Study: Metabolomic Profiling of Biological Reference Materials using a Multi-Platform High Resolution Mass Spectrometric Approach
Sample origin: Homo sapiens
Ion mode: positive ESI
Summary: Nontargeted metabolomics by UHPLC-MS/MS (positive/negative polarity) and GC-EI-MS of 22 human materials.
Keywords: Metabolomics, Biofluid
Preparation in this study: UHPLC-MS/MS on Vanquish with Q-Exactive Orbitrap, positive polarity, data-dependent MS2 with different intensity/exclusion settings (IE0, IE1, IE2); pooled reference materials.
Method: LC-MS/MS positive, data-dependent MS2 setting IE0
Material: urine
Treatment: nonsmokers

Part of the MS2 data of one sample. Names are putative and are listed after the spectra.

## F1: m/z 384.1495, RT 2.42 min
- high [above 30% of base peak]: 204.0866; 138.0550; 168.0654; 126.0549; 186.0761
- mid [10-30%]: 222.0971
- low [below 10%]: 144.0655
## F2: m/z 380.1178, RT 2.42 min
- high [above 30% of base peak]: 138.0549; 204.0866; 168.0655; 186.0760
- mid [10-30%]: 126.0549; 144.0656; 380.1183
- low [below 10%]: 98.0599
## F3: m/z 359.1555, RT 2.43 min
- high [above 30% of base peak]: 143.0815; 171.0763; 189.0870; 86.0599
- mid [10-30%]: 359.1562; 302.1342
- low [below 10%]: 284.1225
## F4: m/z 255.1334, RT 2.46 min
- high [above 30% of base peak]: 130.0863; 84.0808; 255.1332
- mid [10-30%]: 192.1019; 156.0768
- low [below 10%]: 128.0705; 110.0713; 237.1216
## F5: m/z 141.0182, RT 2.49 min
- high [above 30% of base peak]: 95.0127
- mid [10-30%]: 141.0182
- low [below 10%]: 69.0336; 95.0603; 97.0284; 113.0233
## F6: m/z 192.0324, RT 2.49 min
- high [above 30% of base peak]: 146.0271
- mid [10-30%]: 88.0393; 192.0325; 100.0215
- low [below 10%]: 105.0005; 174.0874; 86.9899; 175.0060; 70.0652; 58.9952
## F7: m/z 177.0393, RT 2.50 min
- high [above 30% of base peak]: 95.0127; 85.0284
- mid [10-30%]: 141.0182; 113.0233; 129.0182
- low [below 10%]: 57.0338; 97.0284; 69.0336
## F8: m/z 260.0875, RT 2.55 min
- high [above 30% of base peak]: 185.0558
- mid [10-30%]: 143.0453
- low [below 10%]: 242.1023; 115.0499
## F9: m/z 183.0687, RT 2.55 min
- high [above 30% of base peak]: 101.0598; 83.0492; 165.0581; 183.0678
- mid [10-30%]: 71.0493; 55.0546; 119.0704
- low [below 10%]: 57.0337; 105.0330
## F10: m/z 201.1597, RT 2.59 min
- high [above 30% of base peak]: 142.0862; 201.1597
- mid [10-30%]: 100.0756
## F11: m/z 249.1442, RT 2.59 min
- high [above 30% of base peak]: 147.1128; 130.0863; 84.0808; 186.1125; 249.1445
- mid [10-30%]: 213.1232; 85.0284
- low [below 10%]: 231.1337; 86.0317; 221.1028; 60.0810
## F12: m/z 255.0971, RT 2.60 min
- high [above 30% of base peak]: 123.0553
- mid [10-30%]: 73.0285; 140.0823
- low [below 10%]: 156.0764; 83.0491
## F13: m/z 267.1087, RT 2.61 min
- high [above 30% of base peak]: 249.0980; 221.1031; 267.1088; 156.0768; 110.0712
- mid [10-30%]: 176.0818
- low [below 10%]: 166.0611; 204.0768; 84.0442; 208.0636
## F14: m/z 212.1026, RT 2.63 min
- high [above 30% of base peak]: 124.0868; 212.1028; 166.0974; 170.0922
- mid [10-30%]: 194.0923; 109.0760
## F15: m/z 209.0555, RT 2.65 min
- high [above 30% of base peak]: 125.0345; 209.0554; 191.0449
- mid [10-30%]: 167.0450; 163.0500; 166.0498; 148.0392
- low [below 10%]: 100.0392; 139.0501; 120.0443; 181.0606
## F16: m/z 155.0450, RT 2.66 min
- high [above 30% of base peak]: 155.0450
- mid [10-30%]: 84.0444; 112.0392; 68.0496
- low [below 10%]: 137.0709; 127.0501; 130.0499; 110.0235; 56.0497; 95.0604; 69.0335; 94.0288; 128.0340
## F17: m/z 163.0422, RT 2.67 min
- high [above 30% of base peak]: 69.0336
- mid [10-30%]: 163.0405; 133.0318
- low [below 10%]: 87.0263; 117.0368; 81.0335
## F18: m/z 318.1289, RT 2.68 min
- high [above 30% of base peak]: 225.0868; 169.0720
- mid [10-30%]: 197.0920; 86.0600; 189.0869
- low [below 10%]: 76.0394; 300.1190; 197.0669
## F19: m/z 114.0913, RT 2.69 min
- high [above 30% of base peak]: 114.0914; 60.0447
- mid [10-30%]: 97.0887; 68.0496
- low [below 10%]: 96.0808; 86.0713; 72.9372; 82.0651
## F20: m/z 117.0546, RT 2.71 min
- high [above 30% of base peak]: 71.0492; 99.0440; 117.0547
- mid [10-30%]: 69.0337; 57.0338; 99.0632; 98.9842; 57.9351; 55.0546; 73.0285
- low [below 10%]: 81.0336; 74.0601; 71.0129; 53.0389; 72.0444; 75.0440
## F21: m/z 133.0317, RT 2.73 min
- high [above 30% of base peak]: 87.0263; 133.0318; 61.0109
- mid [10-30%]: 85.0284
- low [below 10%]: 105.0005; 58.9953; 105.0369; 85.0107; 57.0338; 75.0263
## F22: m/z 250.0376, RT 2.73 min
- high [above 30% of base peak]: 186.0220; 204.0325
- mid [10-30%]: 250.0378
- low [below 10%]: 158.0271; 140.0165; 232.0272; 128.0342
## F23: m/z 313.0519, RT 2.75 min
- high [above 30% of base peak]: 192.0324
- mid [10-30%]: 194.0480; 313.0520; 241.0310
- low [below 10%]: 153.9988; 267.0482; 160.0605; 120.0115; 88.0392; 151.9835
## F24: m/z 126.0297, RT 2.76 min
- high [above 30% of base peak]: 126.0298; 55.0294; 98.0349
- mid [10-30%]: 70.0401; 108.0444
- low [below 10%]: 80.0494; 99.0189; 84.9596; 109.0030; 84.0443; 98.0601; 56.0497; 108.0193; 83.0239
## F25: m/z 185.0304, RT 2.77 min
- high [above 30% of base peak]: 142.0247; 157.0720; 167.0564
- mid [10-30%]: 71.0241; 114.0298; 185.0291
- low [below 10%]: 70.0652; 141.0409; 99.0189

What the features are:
F1 (384.1495): Gal.beta.1-4GlcNAc, CC(=O)NC1C(O)OC(CO)C(OC2OC(CO)C(O)C(O)C2O)C1O or a close isomer (C14H25NO11, [M+H]+).
Structure candidates for C14H25NO11 [M+H]+, most likely first: 27% Gal.beta.1-4GlcNAc, CC(=O)NC1C(O)OC(CO)C(OC2OC(CO)C(O)C(O)C2O)C1O | 14% Glycan Lacto-N-biose, CC(=O)NC1C(O)OC(CO)C(O)C1OC1OC(CO)C(O)C(O)C1O | 7% beta-Galp-(1->6)-GlcNAcp, CC(=O)NC1C(O)OC(COC2OC(CO)C(O)C(O)C2O)C(O)C1O | 3% beta-GalpNAc-(1->2)-Galp, CC(=O)NC1C(OC2C(O)OC(CO)C(O)C2O)OC(CO)C(O)C1O | 49% other
Peaks: m/z 126.0549 C6H8NO2+ | m/z 138.0550 C7H8NO2+ | m/z 144.0655 C6H10NO3+ | m/z 168.0654 C8H10NO3+ | m/z 186.0761 C8H12NO4+ | m/z 204.0866 C8H14NO5+ | m/z 222.0971 C8H16NO6+
F2 (380.1178): Ion formula C14H22NO11+; adduct and structure open.
Structure candidates, most likely first: 47% CC(=O)NC1C(O)OC(CO)C(O)C1OC1OC(C(=O)O)=CC(O)C1O as [M+H]+ | 11% CC(=O)NC1C(O)OC(CO)C(OC2OC(C(=O)O)=CC(O)C2O)C1O as [M+H]+ | 7% CC(=O)NC(C=O)C(OC1OC(C(=O)O)=CC(O)C1O)C(O)C(O)CO as [M+H]+ | 7% CC(=O)NC1C(O)OC(CO)C(OC2OC(C(=O)O)C(O)C(O)C2O)C1O as [M+H-H2O]+ | 5% beta-GlcpA-(1->3)-GalpNAc, CC(=O)NC1C(O)OC(CO)C(O)C1OC1OC(C(=O)O)C(O)C(O)C1O as [M+H-H2O]+ | 23% other
Peaks: m/z 98.0599 C5H8NO+ | m/z 126.0549 C6H8NO2+ | m/z 138.0549 C7H8NO2+ | m/z 144.0656 C6H10NO3+ | m/z 168.0655 C8H10NO3+ | m/z 186.0760 C8H12NO4+ | m/z 204.0866 C8H14NO5+ | m/z 380.1183 C14H22NO11+ (precursor)
F3 (359.1555): C14H23N4O7+; most likely C14H22N4O7 as [M+H]+. No structure assigned. Class: Carboxylic acids and derivatives.
Structure candidates for C14H22N4O7 [M+H]+, most likely first: 17% NCC(=O)N1CC(O)CC1C(=O)N1CC(O)CC1C(=O)NCC(=O)O (in silico) | 83% other
Peaks: m/z 86.0599 C4H8NO+ | m/z 143.0815 C6H11N2O2+ | m/z 171.0763 C7H11N2O3+ | m/z 189.0870 C7H13N2O4+ | m/z 302.1342 C12H20N3O6+ (loss of C2H3NO) | m/z 359.1562 C14H23N4O7+ (precursor)
F4 (255.1334): C12H19N2O4+; most likely C12H18N2O4 as [M+H]+. No structure assigned.
Structure candidates for C12H18N2O4 [M+H]+, most likely first: 19% Furosine, NC(CCCCNCC(=O)c1ccco1)C(=O)O | 81% other
Peaks: m/z 84.0808 C5H10N+ | m/z 128.0705 C6H10NO2+ | m/z 130.0863 C6H12NO2+ | m/z 192.1019 C11H14NO2+ (loss of CH5NO2) | m/z 255.1332 C12H19N2O4+ (precursor)
F5 (141.0182): Ion formula C6H5O4+; adduct and structure open. Possibly formed in the source.
Peaks: m/z 69.0336 C4H5O+ (loss of C2O3) | m/z 95.0127 C5H3O2+ (loss of CH2O2) | m/z 97.0284 C5H5O2+ (loss of CO2) | m/z 113.0233 C5H5O3+ (loss of CO) | m/z 141.0182 C6H5O4+ (precursor)
F6 (192.0324): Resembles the [M+H]+ spectrum of a known compound (CC(NC(CS)C(=O)O)C(=O)O, m/z 194.0482); the precursor differs by -H2. So [M+H]+ of C6H9NO4S. Likely change: two fewer hydrogens (one more ring or double bond).
Peaks: m/z 58.9952 C2H3S+ | m/z 86.9899 C3H3OS+ | m/z 88.0393 C3H6NO2+ | m/z 100.0215 C4H6NS+ (loss of C2H4O4) | m/z 105.0005 C3H5O2S+ (loss of C3H5NO2) | m/z 146.0271 C5H8NO2S+ (loss of CH2O2) | m/z 192.0325 C6H10NO4S+ (precursor)
F7 (177.0393): C6H8O6, seen as [M+H]+. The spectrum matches Ascorbic acid, O=C1OC(C(O)CO)C(O)=C1O (MSI level 2). The isomer OCC(O)c1oc(O)c(O)c1O fits about as well.
Peaks: m/z 57.0338 C3H5O+ | m/z 69.0336 C4H5O+ | m/z 85.0284 C4H5O2+ (loss of C2H4O4) | m/z 95.0127 C5H3O2+ (loss of CH6O4) | m/z 97.0284 C5H5O2+ (loss of CH4O4) | m/z 113.0233 C5H5O3+ (loss of CH2O2 + H2O) | m/z 129.0182 C5H5O4+ (loss of CH4O2) | m/z 141.0182 C6H5O4+ (loss of 2 H2O)
F8 (260.0875): C9H14N3O6+; most likely C9H13N3O6 as [M+H]+. No structure assigned.
Peaks: m/z 115.0499 C4H7N2O2+ | m/z 143.0453 C5H7N2O3+ | m/z 185.0558 C7H9N2O4+ (loss of C2H5NO2)
F9 (183.0687): C6H15O4S+; most likely C6H14O4S as [M+H]+. No structure assigned.
Peaks: m/z 55.0546 C4H7+ | m/z 57.0337 C3H5O+ | m/z 71.0493 C4H7O+ | m/z 83.0492 C5H7O+ | m/z 101.0598 C5H9O2+ (loss of CH6O2S) | m/z 119.0704 C5H11O3+ (loss of CH4OS) | m/z 165.0581 C6H13O3S+ (loss of H2O) | m/z 183.0678 C6H15O4S+ (precursor)
F10 (201.1597): Ion formula C10H21N2O2+; adduct and structure open.
Structure candidates for C10H21N2O2 [M]+, most likely first: 14% CC(=O)CC(C[N+](C)(C)C)NC(C)=O (in silico) | 5% CC(=O)NC(=O)CCCC[N+](C)(C)C (in silico) | 81% other
Peaks: m/z 100.0756 C5H10NO+ | m/z 142.0862 C7H12NO2+ (loss of C3H9N) | m/z 201.1597 C10H21N2O2+ (precursor)
F11 (249.1442): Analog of C4:0 N-Acyl Lysine (CCCC(=O)NCCCCC(N)C(=O)O); mass difference +31.9898, +O2. That gives C10H20N2O5 ([M+H]+). The link is tentative.
Peaks: m/z 84.0808 C5H10N+ | m/z 130.0863 C6H12NO2+ | m/z 147.1128 C6H15N2O2+ | m/z 186.1125 C9H16NO3+ (loss of CH5NO2) | m/z 213.1232 C10H17N2O3+ (loss of 2 H2O) | m/z 231.1337 C10H19N2O4+ (loss of H2O) | m/z 249.1445 C10H21N2O5+ (precursor)
F12 (255.0971): Level 3: C11H15N2O5 | [M]+ | Nicotinamide riboside or isomer | NC(=O)c1ccc[n+](C2OC(CO)C(O)C2O)c1.
Peaks: m/z 73.0285 C3H5O2+ | m/z 123.0553 C6H7N2O+
F13 (267.1087): Ion formula C11H15N4O4+; adduct and structure open.
Structure candidates, most likely first: 6% O=C1CCC(C(=O)NC(Cc2cnc[nH]2)C(=O)O)N1 as [M+H]+ | 6% Glutamylhistidine, NC(CCC(=O)O)C(=O)NC(Cc1c[nH]cn1)C(=O)O as [M+H-H2O]+ | 88% other
Peaks: m/z 84.0442 C4H6NO+ | m/z 110.0712 C5H8N3+ | m/z 156.0768 C6H10N3O2+ | m/z 166.0611 C7H8N3O2+ | m/z 176.0818 C9H10N3O+ (loss of C2H5NO3) | m/z 204.0768 C10H10N3O2+ (loss of CH5NO2) | m/z 221.1031 C10H13N4O2+ (loss of CH2O2) | m/z 249.0980 C11H13N4O3+ (loss of H2O) | m/z 267.1088 C11H15N4O4+ (precursor)
F14 (212.1026): Formula C9H13N3O3, ion [M+H]+. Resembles N-Acetyl-3-methylhistidine (CC(=O)NC(Cc1cncn1C)C(=O)O) but not peak for peak; possibly an isomer.
Peaks: m/z 109.0760 C6H9N2+ | m/z 124.0868 C6H10N3+ (loss of C3H4O3) | m/z 166.0974 C8H12N3O+ (loss of CH2O2) | m/z 170.0922 C7H12N3O2+ (loss of C2H2O) | m/z 194.0923 C9H12N3O2+ (loss of H2O) | m/z 212.1028 C9H14N3O3+ (precursor)
F15 (209.0555): Ion formula C9H9N2O4+; adduct and structure open.
Peaks: m/z 100.0392 C4H6NO2+ | m/z 120.0443 C7H6NO+ (loss of C2H3NO3) | m/z 125.0345 C5H5N2O2+ (loss of C4H4O2) | m/z 139.0501 C6H7N2O2+ (loss of C3H2O2) | m/z 148.0392 C8H6NO2+ (loss of CH3NO2) | m/z 163.0500 C8H7N2O2+ (loss of CH2O2) | m/z 166.0498 C8H8NO3+ (loss of HNCO) | m/z 167.0450 C7H7N2O3+ (loss of C2H2O) | m/z 181.0606 C8H9N2O3+ (loss of CO) | m/z 191.0449 C9H7N2O3+ (loss of H2O) | m/z 209.0554 C9H9N2O4+ (precursor)
F16 (155.0450): Ion formula C6H7N2O3+; adduct and structure open.
Peaks: m/z 56.0497 C3H6N+ (loss of C3HNO3) | m/z 68.0496 C4H6N+ (loss of C2HNO3) | m/z 69.0335 C4H5O+ (loss of C2H2N2O2) | m/z 84.0444 C4H6NO+ (loss of C2HNO2) | m/z 94.0288 C5H4NO+ (loss of CH3NO2) | m/z 110.0235 C5H4NO2+ (loss of CH3NO) | m/z 112.0392 C5H6NO2+ (loss of HNCO) | m/z 127.0501 C5H7N2O2+ (loss of CO) | m/z 128.0340 C5H6NO3+ (loss of HCN) | m/z 155.0450 C6H7N2O3+ (precursor)
F17 (163.0422): Best ion formula, uncertain: C6H11O3S+.
Peaks: m/z 69.0336 C4H5O+ (loss of C2H6O2S) | m/z 81.0335 C5H5O+ (loss of CH6O2S) | m/z 87.0263 C4H7S+ (loss of C2H4O3) | m/z 117.0368 C5H9OS+ (loss of CH2O2) | m/z 133.0318 C5H9O2S+ (loss of CH2O) | m/z 163.0405 C6H11O3S+ (precursor)
F18 (318.1289): C12H20N3O7+; most likely C12H19N3O7 as [M+H]+. No structure assigned.
Structure candidates for C12H19N3O7 [M+H]+, most likely first: 7% NC(CCC(=O)O)C(=O)N1CCC(O)C1C(=O)NCC(=O)O (in silico) | 6% NC(CCC(=O)O)C(=O)N1CC(O)CC1C(=O)NCC(=O)O (in silico) | 87% other
Peaks: m/z 76.0394 C2H6NO2+ | m/z 86.0600 C4H8NO+ | m/z 189.0869 C7H13N2O4+ | m/z 197.0920 C9H13N2O3+ | m/z 225.0868 C10H13N2O4+ (loss of C2H7NO3) | m/z 300.1190 C12H18N3O6+ (loss of H2O)
F19 (114.0913): Ion formula C6H12NO+; adduct and structure open.
Peaks: m/z 60.0447 C2H6NO+ (loss of C4H6) | m/z 68.0496 C4H6N+ (loss of C2H6O) | m/z 82.0651 C5H8N+ (loss of CH4O) | m/z 96.0808 C6H10N+ (loss of H2O) | m/z 114.0914 C6H12NO+ (precursor)
F20 (117.0546): C5H9O3+; most likely C5H8O3 as [M+H]+. No structure assigned.
Structure candidates, most likely first: 5% 3,7-dioxabicyclo[4.1.0]heptan-5-ol, OC1COCC2OC12 as [M+H]+ | 4% 2,5-Anhydro-xylitol, OCC1OCC(O)C1O as [M+H-H2O]+ | 4% 2-(hydroxymethyl)-2,3-dihydrofuran-3-ol, OCC1OC=CC1O as [M+H]+ | 3% 2,6-dioxabicyclo[3.2.0]heptan-4-ol, OC1COC2COC12 as [M+H]+ | 84% other
Peaks: m/z 53.0389 C4H5+ (loss of CH2O2 + H2O) | m/z 55.0546 C4H7+ (loss of CH2O3) | m/z 57.0338 C3H5O+ (loss of C2H4O2) | m/z 69.0337 C4H5O+ (loss of CH4O2) | m/z 71.0129 C3H3O2+ (loss of C2H6O) | m/z 71.0492 C4H7O+ (loss of CH2O2) | m/z 73.0285 C3H5O2+ (loss of C2H4O) | m/z 75.0440 C3H7O2+ (loss of C2H2O) | m/z 81.0336 C5H5O+ (loss of 2 H2O) | m/z 99.0440 C5H7O2+ (loss of H2O) | m/z 117.0547 C5H9O3+ (precursor)
F21 (133.0317): Ion formula C5H9O2S+; adduct and structure open. Class: Lactones. May be an in-source fragment of F17.
Peaks: m/z 57.0338 C3H5O+ (loss of C2H4OS) | m/z 58.9953 C2H3S+ (loss of C3H6O2) | m/z 61.0109 C2H5S+ (loss of C3H4O2) | m/z 75.0263 C3H7S+ (loss of C2H2O2) | m/z 85.0107 C4H5S+ (loss of CH4O2) | m/z 85.0284 C4H5O2+ (loss of CH4S) | m/z 87.0263 C4H7S+ (loss of CH2O2) | m/z 105.0005 C3H5O2S+ (loss of C2H4) | m/z 105.0369 C4H9OS+ (loss of CO) | m/z 133.0318 C5H9O2S+ (precursor)
F22 (250.0376): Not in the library, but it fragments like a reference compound (O=C(O)CCC(NC(CS)C(=O)O)C(=O)O) offset by -2.0157 = -H2. Ion C8H12NO6S+, neutral C8H11NO6S. Likely change: two fewer hydrogens (one more ring or double bond). The scaffold is a hypothesis.
Peaks: m/z 128.0342 C5H6NO3+ | m/z 140.0165 C6H6NOS+ | m/z 158.0271 C6H8NO2S+ (loss of C2H4O4) | m/z 186.0220 C7H8NO3S+ (loss of CH2O2 + H2O) | m/z 204.0325 C7H10NO4S+ (loss of CH2O2) | m/z 232.0272 C8H10NO5S+ (loss of H2O) | m/z 250.0378 C8H12NO6S+ (precursor)
F23 (313.0519): C9H17N2O6S2+; most likely C9H16N2O6S2 as [M+H]+. No structure assigned. Class: Carboxylic acids and derivatives.
Structure candidates for C9H16N2O6S2 [M+H]+, most likely first: 22% CC(O)C(=O)NC(CSSCC(N)C(=O)O)C(=O)O (in silico) | 78% other
Peaks: m/z 88.0392 C3H6NO2+ | m/z 120.0115 C3H6NO2S+ | m/z 151.9835 C3H6NO2S2+ | m/z 153.9988 C3H8NO2S2+ | m/z 160.0605 C6H10NO4+ | m/z 192.0324 C6H10NO4S+ | m/z 194.0480 C6H12NO4S+ | m/z 241.0310 C6H13N2O4S2+ (loss of C3H4O2) | m/z 313.0520 C9H17N2O6S2+ (precursor)
F24 (126.0297): C4H4N3O2+; most likely C4H3N3O2 as [M+H]+. No structure assigned.
Structure candidates for C4H3N3O2 [M+H]+, most likely first: 11% 5-iminopyrimidine-2,4-dione, N=C1C=NC(=O)NC1=O | 4% NC1=NC(=O)C(=O)N=C1 (in silico) | 3% O=c1[nH]c2conc2[nH]1 (in silico) | 3% 4,6-dihydroimidazo[4,5-d][1,3]oxazol-5-one, O=c1[nH]c2ncoc2[nH]1 | 79% other
Peaks: m/z 55.0294 C2H3N2+ (loss of C2HNO2) | m/z 83.0239 C3H3N2O+ (loss of HNCO) | m/z 98.0349 C3H4N3O+ (loss of CO) | m/z 99.0189 C3H3N2O2+ (loss of HCN) | m/z 108.0193 C4H2N3O+ (loss of H2O) | m/z 109.0030 C4HN2O2+ (loss of NH3) | m/z 126.0298 C4H4N3O2+ (precursor)
F25 (185.0304): C5H5N4O4+; most likely C5H4N4O4 as [M+H]+. No structure assigned.
Structure candidates for C5H4N4O4 [M+H]+, most likely first: 36% 5-Hydroxyisourate, O=C1N=C(O)C2(O)NC(O)=NC2=N1 | 22% 1,3,6,8-Tetraazaspiro[4.4]nonane-2,4,7,9-tetrone, O=C1NC(=O)C2(N1)NC(=O)NC2=O | 10% 4-hydroxy-3,9-dihydropurine-2,6,8-trione, O=C1N=C2C(=O)NC(=O)NC2(O)N1 | 7% O=C1NC(=O)C23NC(=O)NC2(N1)O3 | 7% 8,8-dihydroxy-3H-purine-2,6-dione, O=c1[nH]c(=O)c2c([nH]1)=NC(O)(O)N=2 | 18% other
Peaks: m/z 71.0241 C2H3N2O+ | m/z 99.0189 C3H3N2O2+ (loss of C2H2N2O2) | m/z 114.0298 C3H4N3O2+ (loss of C2HNO2) | m/z 141.0409 C4H5N4O2+ (loss of CO2) | m/z 142.0247 C4H4N3O3+ (loss of HNCO) | m/z 185.0291 C5H5N4O4+ (precursor)
